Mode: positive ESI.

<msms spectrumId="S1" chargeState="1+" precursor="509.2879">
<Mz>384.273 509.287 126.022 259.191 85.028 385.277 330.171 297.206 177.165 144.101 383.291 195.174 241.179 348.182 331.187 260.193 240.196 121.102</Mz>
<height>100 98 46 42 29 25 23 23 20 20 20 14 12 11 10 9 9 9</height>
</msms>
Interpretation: Ion C23H45N2O8S+, likely [M+H]+ of C23H44N2O8S; structure open. Likely class: Fatty Acyls. Estimated probability 0.93. Eluted at 132 s.
Possible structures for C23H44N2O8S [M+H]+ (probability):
- C[N+](C)(C)CC(CC(=O)[O-])OC(=O)CCCCCCCCCCCCC(=O)NCCS(=O)(=O)O (in silico) 22%
- something else 78%
Fragment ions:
- 85.028: C4H5O2+
- 121.102: C9H13+
- 126.022: C2H8NO3S+
- 144.101: C7H14NO2+
- 177.165: C13H21+
- 195.174: C13H23O+
- 240.196: C14H26NO2+
- 241.179: C14H25O3+
- 259.191: C14H27O4+
- 297.206: C17H29O4+
- 331.187: C15H27N2O6+
- 383.291: C21H39N2O4+
- 384.273: C21H38NO5+
- 509.287: precursor

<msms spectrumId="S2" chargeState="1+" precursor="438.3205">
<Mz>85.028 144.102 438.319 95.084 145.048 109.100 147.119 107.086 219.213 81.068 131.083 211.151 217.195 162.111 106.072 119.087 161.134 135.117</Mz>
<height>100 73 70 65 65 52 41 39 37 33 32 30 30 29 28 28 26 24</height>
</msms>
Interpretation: Fragments are those of a acylcarnitine. Mass fits CAR 18:3;O, C25H43NO5, as [M+H]+. Eluted at 189 s.
Fragment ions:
- 85.028: C4H5O2+
- 107.086: C8H11+
- 109.100: C8H13+
- 135.117: C10H15+
- 144.102: C7H14NO2+
- 217.195: C16H25+
- 438.319: precursor

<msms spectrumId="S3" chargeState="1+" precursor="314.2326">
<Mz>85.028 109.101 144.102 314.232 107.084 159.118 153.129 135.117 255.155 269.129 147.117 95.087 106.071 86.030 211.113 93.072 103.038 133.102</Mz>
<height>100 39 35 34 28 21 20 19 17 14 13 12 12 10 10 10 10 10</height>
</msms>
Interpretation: Composition C17H32NO4+; not identified further. Estimated probability 0.92. Eluted at 140 s.
Fragment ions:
- 85.028: C4H5O2+
- 109.101: C8H13+
- 133.102: C10H13+
- 135.117: C10H15+
- 144.102: C7H14NO2+
- 147.117: C11H15+
- 314.232: precursor

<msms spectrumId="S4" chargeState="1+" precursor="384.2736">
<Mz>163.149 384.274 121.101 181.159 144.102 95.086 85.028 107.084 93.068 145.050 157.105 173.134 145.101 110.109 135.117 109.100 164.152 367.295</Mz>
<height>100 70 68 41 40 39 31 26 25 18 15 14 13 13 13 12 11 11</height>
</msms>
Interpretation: Composition C21H38NO5+; not identified further. Estimated probability 0.97. Eluted at 155 s.
Possible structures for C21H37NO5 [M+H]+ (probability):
- CCCCCC=CCC=CCC(O)CC(=O)OC(CCC(=O)[O-])[N+](C)(C)C (in silico) 14%
- something else 86%
Fragment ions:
- 85.028: C4H5O2+
- 95.086: C7H11+
- 121.101: C9H13+
- 135.117: C10H15+
- 144.102: C7H14NO2+
- 145.050: C6H9O4+
- 145.101: C11H13+
- 163.149: C12H19+
- 181.159: C12H21O+
- 384.274: precursor

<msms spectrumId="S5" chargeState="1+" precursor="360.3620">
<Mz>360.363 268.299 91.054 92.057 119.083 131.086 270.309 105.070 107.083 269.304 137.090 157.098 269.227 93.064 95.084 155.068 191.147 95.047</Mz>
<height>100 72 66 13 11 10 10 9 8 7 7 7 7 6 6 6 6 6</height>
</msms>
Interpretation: Composition C25H46N+; not identified further. Estimated probability 1.00. Eluted at 292 s.
Fragment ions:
- 91.054: C7H7+
- 105.070: C8H9+
- 131.086: C10H11+
- 268.299: C18H38N+ loss of C7H8
- 360.363: precursor

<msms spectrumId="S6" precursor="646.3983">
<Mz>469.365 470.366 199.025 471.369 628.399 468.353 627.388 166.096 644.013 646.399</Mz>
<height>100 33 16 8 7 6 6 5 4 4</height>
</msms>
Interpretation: Unassigned. Eluted at 280 s.

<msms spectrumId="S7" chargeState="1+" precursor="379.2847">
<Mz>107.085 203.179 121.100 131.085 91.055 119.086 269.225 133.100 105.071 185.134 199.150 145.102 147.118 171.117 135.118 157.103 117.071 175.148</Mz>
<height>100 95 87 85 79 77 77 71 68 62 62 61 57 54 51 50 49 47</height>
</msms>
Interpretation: Composition C23H39O4+; not identified further. Estimated probability 0.99. Eluted at 292 s.
Fragment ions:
- 105.071: C8H9+
- 107.085: C8H11+
- 117.071: C9H9+
- 119.086: C9H11+
- 121.100: C9H13+
- 131.085: C10H11+
- 133.100: C10H13+
- 145.102: C11H13+
- 147.118: C11H15+
- 171.117: C13H15+
- 175.148: C13H19+
- 203.179: C15H23+

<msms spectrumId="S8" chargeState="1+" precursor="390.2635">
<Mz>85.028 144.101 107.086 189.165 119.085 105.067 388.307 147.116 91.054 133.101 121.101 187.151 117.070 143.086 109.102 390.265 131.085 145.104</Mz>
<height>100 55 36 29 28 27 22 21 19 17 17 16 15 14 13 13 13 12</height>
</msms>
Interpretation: Composition C23H36NO4+; not identified further. Estimated probability 0.95. Eluted at 169 s.
Fragment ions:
- 85.028: C4H5O2+
- 91.054: C7H7+
- 107.086: C8H11+
- 109.102: C8H13+
- 117.070: C9H9+
- 119.085: C9H11+
- 121.101: C9H13+
- 131.085: C10H11+
- 133.101: C10H13+
- 143.086: C11H11+
- 147.116: C11H15+
- 390.265: precursor

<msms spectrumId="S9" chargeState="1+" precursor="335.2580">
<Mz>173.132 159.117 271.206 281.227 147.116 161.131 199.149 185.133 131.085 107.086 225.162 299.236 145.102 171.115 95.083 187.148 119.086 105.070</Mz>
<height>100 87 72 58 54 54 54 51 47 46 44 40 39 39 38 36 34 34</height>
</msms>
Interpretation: Ion C21H35O3+, likely [M+H]+ of C21H34O3; structure open. Likely class: Steroids and steroid derivatives. Estimated probability 0.91. Eluted at 142 s.
Possible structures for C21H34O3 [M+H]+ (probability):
- 11-Keto-pregnanediol, CC(O)C1CCC2C3CCC4CC(O)CCC4(C)C3C(=O)CC12C 30%
- CC(=O)C1(O)CCC2C3CCC4CC(O)CCC4(C)C3CCC21C 22%
- CC(=O)C1CCC2C3CC(O)C4CC(O)CCC4(C)C3CCC12C 6%
- 3alpha,12alpha-Dihydroxy-5beta-pregnan-20-one, CC(=O)C1CCC2C3CCC4CC(O)CCC4(C)C3CC(O)C12C 4%
- Lycopersiconol, CC(=O)C1C(O)CC2C3CCC4CC(O)CCC4(C)C3CCC21C 3%
- something else 35%
Fragment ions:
- 105.070: C8H9+
- 107.086: C8H11+
- 119.086: C9H11+
- 131.085: C10H11+
- 145.102: C11H13+
- 147.116: C11H15+
- 159.117: C12H15+
- 173.132: C13H17+
- 187.148: C14H19+
- 271.206: C19H27O+ loss of C2H8O2
- 281.227: C21H29+ loss of 3 H2O
- 299.236: C21H31O+ loss of 2 H2O

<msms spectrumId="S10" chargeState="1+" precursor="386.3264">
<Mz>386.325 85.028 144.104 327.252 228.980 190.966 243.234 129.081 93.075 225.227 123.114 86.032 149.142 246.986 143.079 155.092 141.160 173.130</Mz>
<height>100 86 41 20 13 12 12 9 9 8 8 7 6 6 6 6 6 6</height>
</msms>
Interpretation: Composition C22H44NO4+; not identified further. Estimated probability 0.95. Eluted at 214 s.
Fragment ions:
- 85.028: C4H5O2+
- 327.252: C19H35O4+ loss of C3H9N
- 386.325: precursor

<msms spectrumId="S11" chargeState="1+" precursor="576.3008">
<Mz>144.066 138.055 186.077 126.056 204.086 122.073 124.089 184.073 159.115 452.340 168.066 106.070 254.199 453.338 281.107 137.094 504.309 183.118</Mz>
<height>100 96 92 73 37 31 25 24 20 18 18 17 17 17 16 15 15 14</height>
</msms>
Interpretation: Composition C27H46NO12+; not identified further. Estimated probability 0.90. Eluted at 152 s.
Fragment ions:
- 122.073: C8H10O+•
- 126.056: C6H8NO2+
- 138.055: C7H8NO2+
- 144.066: C6H10NO3+
- 168.066: C8H10NO3+
- 183.118: C14H15+
- 184.073: C9H12O4+•
- 186.077: C8H12NO4+
- 204.086: C8H14NO5+

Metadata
Organism: Mus musculus
Acquired on: impact
Material: feces
Genotype: ApoE knockout
Title: ApoE-Knockout Mice Hypoxia Antibiotics
Repository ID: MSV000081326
